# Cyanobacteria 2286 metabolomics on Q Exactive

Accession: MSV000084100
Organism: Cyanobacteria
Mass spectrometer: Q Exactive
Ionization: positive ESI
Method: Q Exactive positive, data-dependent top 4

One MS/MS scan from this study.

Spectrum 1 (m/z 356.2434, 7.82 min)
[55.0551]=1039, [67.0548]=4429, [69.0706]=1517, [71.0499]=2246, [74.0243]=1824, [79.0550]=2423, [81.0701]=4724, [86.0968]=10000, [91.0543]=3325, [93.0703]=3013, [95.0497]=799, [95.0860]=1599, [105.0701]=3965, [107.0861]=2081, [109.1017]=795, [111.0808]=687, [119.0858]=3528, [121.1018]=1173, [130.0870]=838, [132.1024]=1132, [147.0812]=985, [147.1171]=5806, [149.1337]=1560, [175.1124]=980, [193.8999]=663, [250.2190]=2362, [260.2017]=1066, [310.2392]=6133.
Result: Likely formula C19H33NO5 ([M+H]+, ion C19H34NO5+). Confidence 0.86.
Assigned peaks: 310.2392 C18H32NO3+ (loss of CH2O2); 260.2017 C17H26NO+ (loss of C2H8O4); 175.1124 C12H15O+ (loss of C7H19NO4); 149.1337 C11H17+; 147.1171 C11H15+; 147.0812 C10H11O+; 132.1024 C6H14NO2+; 130.0870 C6H12NO2+; 121.1018 C9H13+; 119.0858 C9H11+; 111.0808 C7H11O+; 109.1017 C8H13+; 107.0861 C8H11+; 105.0701 C8H9+; 95.0860 C7H11+; 95.0497 C6H7O+; 93.0703 C7H9+; 91.0543 C7H7+; 86.0968 C5H12N+; 81.0701 C6H9+; 79.0550 C6H7+; 74.0243 C2H4NO2+; 71.0499 C4H7O+; 69.0706 C5H9+; 67.0548 C5H7+; 55.0551 C4H7+
